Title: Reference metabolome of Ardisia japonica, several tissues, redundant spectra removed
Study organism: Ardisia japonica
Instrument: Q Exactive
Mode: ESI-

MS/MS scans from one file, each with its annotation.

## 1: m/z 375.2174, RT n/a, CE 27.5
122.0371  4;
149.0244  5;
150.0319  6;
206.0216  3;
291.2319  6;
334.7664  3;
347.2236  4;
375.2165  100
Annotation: The ion is C22H31O5-. Confidence 0.99.
Peak assignments: m/z 122.0371 C7H6O2-• | m/z 149.0244 C8H5O3- | m/z 150.0319 C8H6O3-• | m/z 206.0216 C10H6O5-• | m/z 347.2236 C21H31O4- (loss of CO) | m/z 375.2165 precursor

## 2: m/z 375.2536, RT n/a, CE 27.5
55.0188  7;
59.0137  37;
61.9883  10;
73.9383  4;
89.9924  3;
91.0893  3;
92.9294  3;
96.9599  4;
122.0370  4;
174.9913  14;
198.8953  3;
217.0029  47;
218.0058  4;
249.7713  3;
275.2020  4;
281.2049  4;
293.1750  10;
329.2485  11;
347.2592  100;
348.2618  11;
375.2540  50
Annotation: The ion is C23H35O4-. Confidence 0.92.
Peak assignments: m/z 55.0188 C3H3O- | m/z 59.0137 C2H3O2- | m/z 275.2020 C18H27O2- | m/z 293.1750 C17H25O4- (loss of C6H10) | m/z 329.2485 C22H33O2- (loss of CH2O2) | m/z 347.2592 C22H35O3- (loss of CO) | m/z 375.2540 precursor

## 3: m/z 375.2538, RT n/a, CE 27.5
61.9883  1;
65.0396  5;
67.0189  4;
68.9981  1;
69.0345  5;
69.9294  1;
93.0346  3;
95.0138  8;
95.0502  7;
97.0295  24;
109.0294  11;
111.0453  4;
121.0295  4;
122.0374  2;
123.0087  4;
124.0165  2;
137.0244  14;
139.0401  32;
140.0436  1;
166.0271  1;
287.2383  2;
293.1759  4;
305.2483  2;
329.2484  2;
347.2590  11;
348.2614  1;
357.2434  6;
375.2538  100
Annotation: The ion is C23H35O4-. Confidence 1.00.
Peak assignments: m/z 65.0396 C5H5- | m/z 67.0189 C4H3O- | m/z 69.0345 C4H5O- | m/z 93.0346 C6H5O- | m/z 95.0138 C5H3O2- | m/z 95.0502 C6H7O- | m/z 97.0295 C5H5O2- | m/z 109.0294 C6H5O2- | m/z 111.0453 C6H7O2- | m/z 121.0295 C7H5O2- | m/z 137.0244 C7H5O3- | m/z 139.0401 C7H7O3- | m/z 287.2383 C20H31O- (loss of C3H4O3) | m/z 293.1759 C17H25O4- (loss of C6H10) | m/z 305.2483 C20H33O2- (loss of C3H2O2) | m/z 329.2484 C22H33O2- (loss of CH2O2) | m/z 347.2590 C22H35O3- (loss of CO) | m/z 357.2434 C23H33O3- (loss of H2O) | m/z 375.2538 precursor

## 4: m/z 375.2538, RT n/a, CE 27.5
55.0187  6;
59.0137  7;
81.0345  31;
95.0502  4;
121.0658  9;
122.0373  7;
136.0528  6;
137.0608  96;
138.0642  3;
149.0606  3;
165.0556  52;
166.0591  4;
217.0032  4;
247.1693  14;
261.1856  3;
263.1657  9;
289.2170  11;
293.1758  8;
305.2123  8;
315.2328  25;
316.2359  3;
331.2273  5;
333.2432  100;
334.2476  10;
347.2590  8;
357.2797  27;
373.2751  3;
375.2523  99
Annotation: The ion is C23H35O4-. Confidence 0.99.
Peak assignments: m/z 55.0187 C3H3O- | m/z 59.0137 C2H3O2- | m/z 81.0345 C5H5O- | m/z 95.0502 C6H7O- | m/z 121.0658 C8H9O- | m/z 137.0608 C8H9O2- | m/z 165.0556 C9H9O3- | m/z 263.1657 C16H23O3- | m/z 289.2170 C19H29O2- (loss of C4H6O2) | m/z 293.1758 C17H25O4- (loss of C6H10) | m/z 305.2123 C19H29O3- (loss of C4H6O) | m/z 315.2328 C21H31O2- (loss of C2H4O2) | m/z 331.2273 C21H31O3- (loss of C2H4O) | m/z 333.2432 C21H33O3- (loss of C2H2O) | m/z 347.2590 C22H35O3- (loss of CO) | m/z 375.2523 precursor

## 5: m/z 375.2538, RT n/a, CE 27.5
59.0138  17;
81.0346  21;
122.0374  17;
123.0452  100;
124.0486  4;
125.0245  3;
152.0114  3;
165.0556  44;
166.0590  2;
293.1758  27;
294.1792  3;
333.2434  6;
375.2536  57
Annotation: The ion is C23H35O4-. Confidence 0.94.
Peak assignments: m/z 59.0138 C2H3O2- | m/z 81.0346 C5H5O- | m/z 122.0374 C7H6O2-• | m/z 123.0452 C7H7O2- | m/z 165.0556 C9H9O3- | m/z 293.1758 C17H25O4- (loss of C6H10) | m/z 333.2434 C21H33O3- (loss of C2H2O) | m/z 375.2536 precursor

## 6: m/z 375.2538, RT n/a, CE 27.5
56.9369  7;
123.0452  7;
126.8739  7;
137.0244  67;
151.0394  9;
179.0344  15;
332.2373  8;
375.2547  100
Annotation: The ion is C23H35O4-. Confidence 0.98.
Peak assignments: m/z 123.0452 C7H7O2- | m/z 137.0244 C7H5O3- | m/z 151.0394 C8H7O3- | m/z 179.0344 C9H7O4- | m/z 375.2547 precursor

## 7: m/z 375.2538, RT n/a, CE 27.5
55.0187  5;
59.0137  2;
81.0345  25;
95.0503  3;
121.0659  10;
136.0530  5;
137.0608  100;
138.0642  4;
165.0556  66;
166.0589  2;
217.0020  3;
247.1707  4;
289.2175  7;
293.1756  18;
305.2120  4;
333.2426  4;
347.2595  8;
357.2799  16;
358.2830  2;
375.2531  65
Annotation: The ion is C23H35O4-. Confidence 0.99.
Peak assignments: m/z 55.0187 C3H3O- | m/z 81.0345 C5H5O- | m/z 121.0659 C8H9O- | m/z 137.0608 C8H9O2- | m/z 165.0556 C9H9O3- | m/z 247.1707 C16H23O2- | m/z 289.2175 C19H29O2- (loss of C4H6O2) | m/z 293.1756 C17H25O4- (loss of C6H10) | m/z 333.2426 C21H33O3- (loss of C2H2O) | m/z 347.2595 C22H35O3- (loss of CO) | m/z 375.2531 precursor

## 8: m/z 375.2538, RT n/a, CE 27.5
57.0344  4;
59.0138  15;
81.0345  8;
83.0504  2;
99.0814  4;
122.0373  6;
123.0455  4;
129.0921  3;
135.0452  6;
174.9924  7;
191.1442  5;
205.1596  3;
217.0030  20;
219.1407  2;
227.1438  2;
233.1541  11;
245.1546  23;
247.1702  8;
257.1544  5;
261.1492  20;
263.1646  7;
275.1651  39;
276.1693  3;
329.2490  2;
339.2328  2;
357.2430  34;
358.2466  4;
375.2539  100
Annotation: The ion is C23H35O4-. Confidence 1.00.
Peak assignments: m/z 57.0344 C3H5O- | m/z 59.0138 C2H3O2- | m/z 81.0345 C5H5O- | m/z 83.0504 C5H7O- | m/z 99.0814 C6H11O- | m/z 122.0373 C7H6O2-• | m/z 123.0455 C7H7O2- | m/z 129.0921 C7H13O2- | m/z 135.0452 C8H7O2- | m/z 191.1442 C13H19O- | m/z 205.1596 C14H21O- | m/z 227.1438 C16H19O- | m/z 233.1541 C15H21O2- | m/z 245.1546 C16H21O2- | m/z 247.1702 C16H23O2- | m/z 257.1544 C17H21O2- | m/z 261.1492 C16H21O3- | m/z 263.1646 C16H23O3- | m/z 275.1651 C17H23O3- | m/z 329.2490 C22H33O2- (loss of CH2O2) | m/z 339.2328 C23H31O2- (loss of 2 H2O) | m/z 357.2430 C23H33O3- (loss of H2O) | m/z 375.2539 precursor

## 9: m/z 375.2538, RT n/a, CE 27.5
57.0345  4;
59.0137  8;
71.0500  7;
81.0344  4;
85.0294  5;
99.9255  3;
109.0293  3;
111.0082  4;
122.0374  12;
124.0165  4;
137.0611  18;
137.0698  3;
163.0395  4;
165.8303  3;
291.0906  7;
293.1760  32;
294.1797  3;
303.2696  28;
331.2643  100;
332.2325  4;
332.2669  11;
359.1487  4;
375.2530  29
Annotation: The ion is C23H35O4-. Confidence 0.97.
Peak assignments: m/z 57.0345 C3H5O- | m/z 59.0137 C2H3O2- | m/z 71.0500 C4H7O- | m/z 85.0294 C4H5O2- | m/z 122.0374 C7H6O2-• | m/z 137.0611 C8H9O2- | m/z 293.1760 C17H25O4- (loss of C6H10) | m/z 303.2696 C21H35O- (loss of C2O3) | m/z 331.2643 C22H35O2- (loss of CO2) | m/z 375.2530 precursor

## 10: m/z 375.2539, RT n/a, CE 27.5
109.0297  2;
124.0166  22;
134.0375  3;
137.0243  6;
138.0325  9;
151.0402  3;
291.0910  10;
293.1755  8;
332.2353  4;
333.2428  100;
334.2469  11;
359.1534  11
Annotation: The ion is C23H35O4-. Confidence 1.00.
Peak assignments: m/z 124.0166 C6H4O3-• | m/z 137.0243 C7H5O3- | m/z 293.1755 C17H25O4- (loss of C6H10) | m/z 333.2428 C21H33O3- (loss of C2H2O)

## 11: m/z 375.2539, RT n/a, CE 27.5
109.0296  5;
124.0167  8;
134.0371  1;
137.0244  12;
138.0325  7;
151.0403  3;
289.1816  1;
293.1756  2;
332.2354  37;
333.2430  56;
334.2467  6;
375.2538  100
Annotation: The ion is C23H35O4-. Confidence 1.00.
Peak assignments: m/z 109.0296 C6H5O2- | m/z 124.0167 C6H4O3-• | m/z 137.0244 C7H5O3- | m/z 138.0325 C7H6O3-• | m/z 151.0403 C8H7O3- | m/z 332.2354 C21H32O3-• | m/z 333.2430 C21H33O3- (loss of C2H2O) | m/z 375.2538 precursor

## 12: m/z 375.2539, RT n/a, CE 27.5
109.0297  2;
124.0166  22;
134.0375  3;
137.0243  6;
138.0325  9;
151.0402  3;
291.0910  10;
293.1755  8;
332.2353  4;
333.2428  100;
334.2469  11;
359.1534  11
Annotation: The ion is C23H35O4-. Confidence 1.00.
Peak assignments: m/z 124.0166 C6H4O3-• | m/z 137.0243 C7H5O3- | m/z 293.1755 C17H25O4- (loss of C6H10) | m/z 333.2428 C21H33O3- (loss of C2H2O)
